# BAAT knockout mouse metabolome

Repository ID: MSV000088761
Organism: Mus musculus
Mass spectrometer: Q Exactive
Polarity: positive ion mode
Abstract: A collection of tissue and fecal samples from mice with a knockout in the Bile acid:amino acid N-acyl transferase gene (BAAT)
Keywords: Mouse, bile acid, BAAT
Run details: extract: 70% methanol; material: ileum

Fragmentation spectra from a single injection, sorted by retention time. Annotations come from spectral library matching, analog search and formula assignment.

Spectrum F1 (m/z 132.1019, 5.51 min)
98.007	64
97.009	118
89.002	49
88.004	104
86.096	999	C5H12N+
69.070	39
Ion C6H14NO2+, likely [M+H]+ of C6H13NO2; structure open. Class: Carboxylic acids and derivatives. (p = 1.00).
Ranked candidates for C6H13NO2 [M+H]+: Leucine, CC(C)CC(N)C(=O)O 0.13; Isoleucine, CCC(C)C(N)C(=O)O 0.06; Norleucine, CCCCC(N)C(=O)O 0.04; something else 0.77

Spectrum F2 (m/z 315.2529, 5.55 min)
310.828	50
299.247	47
290.941	53
279.233	73
259.190	469	C14H27O4+ from *OC(=O)CCCCCCCCC(=O)OCCCC
203.128	999	C10H19O4+
157.122	79	C9H17O2+ from *CCCCC(=O)OCCCC
154.818	53
139.112	590	C9H15O+
121.101	564	C9H13+
114.076	44
111.117	69	C8H15+
107.086	122	C8H11+
105.070	63	C8H9+
97.101	198	C7H13+
97.065	166	C6H9O+
95.086	148	C7H11+
93.070	269	C7H9+
91.867	61
90.107	46
83.049	72	C5H7O+
81.070	288	C6H9+
79.054	138	C6H7+
75.877	39
69.070	293	C5H9+
67.054	139	C5H7+
64.913	45
57.070	103	C4H9+ from *CCCC
55.054	120	C4H7+
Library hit: Dibutyl sebacate; C18H34O4; [M+H]+; C(CCCCCCC(=O)OCCCC)CC(=O)OCCCC. Class: Lipids and lipid-like molecules > Fatty Acyls.

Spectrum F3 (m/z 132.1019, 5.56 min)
98.007	85
97.009	160
89.002	70
88.004	103
86.096	999	C5H12N+
69.070	31
Ion C6H14NO2+, likely [M+H]+ of C6H13NO2; structure open. Class: Carboxylic acids and derivatives. (p = 1.00).
Ranked candidates for C6H13NO2 [M+H]+: Leucine, CC(C)CC(N)C(=O)O 0.13; Isoleucine, CCC(C)C(N)C(=O)O 0.06; Norleucine, CCCCC(N)C(=O)O 0.04; something else 0.77

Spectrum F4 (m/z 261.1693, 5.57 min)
231.104	68
229.145	75
211.133	175	C12H19O3+
161.081	641	C7H13O4+
147.065	258	C6H11O4+
143.070	406	C7H11O3+
129.055	337	C6H9O3+
120.081	134
115.075	443	C6H11O2+
111.044	658	C6H7O2+
101.060	201	C5H9O2+
97.064	92	C6H9O+
86.060	159
83.085	467	C6H11+
83.049	320	C5H7O+
73.065	256	C4H9O+
55.054	999	C4H7+
Precursor ion composition C13H25O5+; no structure assigned.

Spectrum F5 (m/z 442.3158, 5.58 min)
389.268	690	C24H37O4+
371.257	999	C24H35O3+
353.247	322	C24H33O2+
335.237	73
325.252	53	C23H33O+
245.154	52
225.163	41	C17H21+
213.164	80	C16H21+
211.148	97	C16H19+
209.132	42	C16H17+
199.148	73	C15H19+
197.132	61	C15H17+
185.132	65	C14H17+
183.116	48	C14H15+
173.133	78	C13H17+
171.117	76	C13H15+
169.101	52	C13H13+
161.132	73	C12H17+
159.116	157	C12H15+
157.101	68	C12H13+
155.070	65	C8H11O3+
147.117	55	C11H15+
145.101	145	C11H13+
143.085	61	C11H11+
133.101	80	C10H13+
131.086	72	C10H11+
121.101	52	C9H13+
119.085	150	C9H11+
109.101	67	C8H13+
107.085	113	C8H11+
105.070	98	C8H9+
95.086	137	C7H11+
93.070	114	C7H9+
81.070	104	C6H9+
79.054	42	C6H7+
67.054	43	C5H7+
Ion C24H44NO6+, likely [M+NH4]+ of C24H40O6; structure open. Class: Steroids and steroid derivatives. (p = 0.93).
Ranked candidates for C24H40O6 [M+NH4]+: 1b,3a,7b-Trihydroxy-5b-cholanoic acid, CC12CCC3C(C(O)CC4CC(O)CC(O)C43C)C1CCC2C(O)CCCC(=O)O 0.05; CC(CC(O)C(=O)O)C1CC(O)C2C3C(O)CC4CC(O)CCC4(C)C3CCC12C 0.04; CC(C(O)CC(=O)O)C1CCC2C3C(O)CC4CC(O)CCC4(C)C3CC(O)C12C 0.03; something else 0.88

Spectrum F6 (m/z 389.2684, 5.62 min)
389.270	135	precursor
371.258	755	C24H35O3+
353.247	999	C24H33O2+
335.235	125
271.167	81
255.212	177
253.196	92
245.154	107	C16H21O2+
243.138	90	C16H19O2+
239.179	91	C18H23+
225.164	100	C17H21+
211.149	93	C16H19+
197.133	94	C15H17+
185.133	97	C14H17+
183.117	82	C14H15+
169.101	94	C13H13+
159.117	225	C12H15+
157.102	154	C12H13+
155.086	95	C12H11+
147.117	134	C11H15+
145.102	223	C11H13+
143.086	200	C11H11+
135.117	80	C10H15+
133.102	148	C10H13+
131.086	160	C10H11+
121.101	96	C9H13+
119.086	152	C9H11+
107.086	210	C8H11+
105.070	252	C8H9+
95.086	186	C7H11+
93.070	229	C7H9+
91.055	145	C7H7+
81.070	259	C6H9+
79.054	84	C6H7+
67.054	101	C5H7+
55.055	94	C4H7+
Ion formula C24H37O4+; adduct and structure open. Class: Steroids and steroid derivatives. (p = 1.00)

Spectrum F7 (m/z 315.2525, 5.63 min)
259.191	388	C14H27O4+ from *OC(=O)CCCCCCCCC(=O)OCCCC
203.128	999	C10H19O4+
157.123	89	C9H17O2+ from *CCCCC(=O)OCCCC
155.144	57
149.096	86	C10H13O+
139.112	648	C9H15O+
131.085	69	C10H11+
121.101	672	C9H13+
111.117	84	C8H15+
107.086	66	C8H11+
97.101	217	C7H13+
97.065	170	C6H9O+
95.085	183	C7H11+
93.070	286	C7H9+
83.049	81	C5H7O+
81.070	329	C6H9+
79.054	156	C6H7+
71.985	51
69.070	445	C5H9+
67.054	120	C5H7+
57.070	102	C4H9+ from *CCCC
55.054	157	C4H7+
Putatively Dibutyl sebacate (C18H34O4, [M+H]+): CCCCOC(=O)CCCCCCCCC(=O)OCCCC. Class: Lipids and lipid-like molecules > Fatty Acyls.

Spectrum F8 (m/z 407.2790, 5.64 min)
389.268	188	C24H37O4+
371.257	976	C24H35O3+
353.247	999	C24H33O2+
335.236	93	C24H31O+
311.237	91	C22H31O+
293.225	117	C22H29+
283.242	276	C21H31+
255.210	967	C19H27+
253.195	368
213.163	227	C16H21+
201.163	125	C15H21+
199.148	96	C15H19+
197.132	109	C15H17+
185.132	197	C14H17+
183.117	146	C14H15+
173.132	157	C13H17+
171.116	121	C13H15+
161.132	203	C12H17+
159.117	236	C12H15+
157.101	192	C12H13+
147.117	251	C11H15+
145.101	349	C11H13+
143.086	169	C11H11+
133.101	177	C10H13+
131.085	131	C10H11+
121.101	169	C9H13+
119.086	245	C9H11+
107.085	236	C8H11+
105.070	309	C8H9+
95.086	216	C7H11+
93.070	264	C7H9+
91.054	123	C7H7+
89.023	107	C3H5O3+
81.070	187	C6H9+
79.054	166	C6H7+
71.013	109	C3H3O2+
Ion C24H39O5+, likely [M+H]+ of C24H38O5; structure open. Class: Steroids and steroid derivatives. (p = 0.80)

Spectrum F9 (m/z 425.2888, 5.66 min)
389.268	96	C24H37O4+
371.258	815	C24H35O3+
353.246	999	C24H33O2+
335.236	101	C24H31O+
265.909	78
255.210	623
253.196	257
245.153	87
213.164	102	C16H21+
199.148	89	C15H19+
185.133	104	C14H17+
183.118	90
173.133	98	C13H17+
171.119	127
161.132	83	C12H17+
159.117	208	C12H15+
157.101	102	C12H13+
147.118	91	C11H15+
145.101	172	C11H13+
143.086	145	C11H11+
131.086	109	C10H11+
129.071	85	C10H9+
123.116	76	C9H15+
121.102	102	C9H13+
119.086	144	C9H11+
107.086	161	C8H11+
105.070	231	C8H9+
95.086	176	C7H11+
93.070	158	C7H9+
81.070	135	C6H9+
79.054	137	C6H7+
55.055	75	C4H7+
Ion C24H41O6+, likely [M+H]+ of C24H40O6; structure open. Class: Steroids and steroid derivatives. (p = 0.91)

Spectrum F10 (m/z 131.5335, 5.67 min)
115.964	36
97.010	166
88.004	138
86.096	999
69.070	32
No confident match or formula.

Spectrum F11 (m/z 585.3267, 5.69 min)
531.296	66	C30H43O8+
513.285	74	C30H41O7+
494.309	42
447.349	44
373.316	46
373.273	491	C24H37O3+
355.262	999	C24H35O2+
337.254	77
245.154	48	C16H21O2+
239.180	48	C18H23+
227.180	51	C17H23+
227.143	54	C16H19O+
213.164	116	C16H21+
209.134	71
199.148	66	C15H19+
185.133	58	C14H17+
183.117	62	C14H15+
171.117	80	C13H15+
161.133	60	C12H17+
159.117	99	C12H15+
157.101	78	C12H13+
147.117	87	C11H15+
145.101	93	C11H13+
135.117	42	C10H15+
133.102	81	C10H13+
131.086	59	C10H11+
121.102	42	C9H13+
119.086	75	C9H11+
107.086	133	C8H11+
105.070	102	C8H9+
95.086	103	C7H11+
93.070	77	C7H9+
85.028	71	C4H5O2+
81.070	97	C6H9+
67.054	58	C5H7+
55.055	56	C4H7+
Ion formula C30H49O11+; adduct and structure open. Class: Steroids and steroid derivatives. (p = 0.99)

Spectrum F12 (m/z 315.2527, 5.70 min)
297.258	50
259.190	402	C14H27O4+ from *OC(=O)CCCCCCCCC(=O)OCCCC
203.128	999	C10H19O4+
185.117	145	C10H17O3+
157.123	62	C9H17O2+ from *CCCCC(=O)OCCCC
149.096	75	C10H13O+
139.112	601	C9H15O+
121.101	610	C9H13+
111.117	79	C8H15+
107.085	120	C8H11+
97.101	196	C7H13+
97.065	78	C6H9O+
95.085	170	C7H11+
93.886	48
93.070	240	C7H9+
83.049	73	C5H7O+
81.070	253	C6H9+
79.054	164	C6H7+
69.070	366	C5H9+
67.054	70	C5H7+
57.070	77	C4H9+ from *CCCC
55.054	147	C4H7+
Putatively Dibutyl sebacate (C18H34O4, [M+H]+): CCCCOC(=O)CCCCCCCCC(=O)OCCCC. (Lipids and lipid-like molecules > Fatty Acyls)

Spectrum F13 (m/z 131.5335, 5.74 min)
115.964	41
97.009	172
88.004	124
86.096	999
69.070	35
Not annotated.

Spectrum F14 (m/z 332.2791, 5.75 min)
315.254	127	C18H35O4+
291.232	80
259.190	999	C14H27O4+ from *OC(=O)CCCCCCCCC(=O)OCCCC
241.305	80
203.128	910	C10H19O4+
156.201	71
140.823	70
139.112	442	C9H15O+
130.858	78
121.101	570	C9H13+
111.117	78	C8H15+
107.085	86	C8H11+
97.101	121	C7H13+
97.065	99	C6H9O+
95.086	113	C7H11+
93.070	263	C7H9+
83.049	81	C5H7O+
81.070	204	C6H9+
69.070	347	C5H9+
60.007	56
55.055	113	C4H7+
[M+NH4]+ of C18H34O4: Dibutyl sebacate, CCCCOC(=O)CCCCCCCCC(=O)OCCCC. Class: Fatty Acyls. (p = 0.94).
Ranked candidates for C18H34O4 [M+NH4]+: Dibutyl sebacate, CCCCOC(=O)CCCCCCCCC(=O)OCCCC 0.94; something else 0.06

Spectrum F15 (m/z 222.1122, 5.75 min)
222.112	999	precursor
198.982	52
178.123	294	C11H16NO+
163.039	209	C9H7O3+
143.168	55
135.044	431	C8H7O2+
119.049	639	C8H7O+
118.041	167	C8H6O+•
107.049	112	C7H7O+
91.068	169
60.081	41	C3H10N+
59.073	83
58.065	565	C3H8N+
Ion formula C12H16NO3+; adduct and structure open. (p = 1.00)

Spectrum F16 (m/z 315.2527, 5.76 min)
259.191	476	C14H27O4+ from *OC(=O)CCCCCCCCC(=O)OCCCC
252.807	54
203.128	999	C10H19O4+
149.096	67	C10H13O+
139.112	580	C9H15O+
121.101	371	C9H13+
113.888	43
111.117	80	C8H15+
97.101	166	C7H13+
97.065	95	C6H9O+
95.085	122	C7H11+
93.070	211	C7H9+
83.049	62	C5H7O+
81.070	225	C6H9+
79.054	111	C6H7+
69.070	299	C5H9+
67.054	82	C5H7+
57.070	105	C4H9+ from *CCCC
56.016	35
55.054	119	C4H7+
[M+H]+ of Dibutyl sebacate (C18H34O4); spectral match. CCCCOC(=O)CCCCCCCCC(=O)OCCCC. Class: Lipids and lipid-like molecules / Fatty Acyls.

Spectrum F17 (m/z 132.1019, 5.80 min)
132.102	32	precursor
115.964	38
98.007	89
97.010	155
89.002	67
88.004	112
86.096	999	C5H12N+
69.070	39
Ion C6H14NO2+, likely [M+H]+ of C6H13NO2; structure open. Class: Carboxylic acids and derivatives. (p = 1.00).
Ranked candidates for C6H13NO2 [M+H]+: Leucine, CC(C)CC(N)C(=O)O 0.13; Isoleucine, CCC(C)C(N)C(=O)O 0.06; Norleucine, CCCCC(N)C(=O)O 0.04; something else 0.77

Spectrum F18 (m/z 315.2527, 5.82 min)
259.190	559	C14H27O4+ from *OC(=O)CCCCCCCCC(=O)OCCCC
207.865	54
203.128	999	C10H19O4+
157.122	132	C9H17O2+ from *CCCCC(=O)OCCCC
149.097	129	C10H13O+
143.815	57
139.112	659	C9H15O+
121.101	610	C9H13+
111.117	81	C8H15+
107.085	63	C8H11+
100.961	54
97.101	198	C7H13+
97.065	163	C6H9O+
95.085	120	C7H11+
93.070	265	C7H9+
83.049	110	C5H7O+
81.070	255	C6H9+
79.054	172	C6H7+
69.070	433	C5H9+
67.054	116	C5H7+
59.050	58	C3H7O+
57.070	80	C4H9+ from *CCCC
55.055	123	C4H7+
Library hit: Dibutyl sebacate; C18H34O4; [M+H]+; CCCCOC(=O)CCCCCCCCC(=O)OCCCC. Compound class: Lipids and lipid-like molecules > Fatty Acyls.
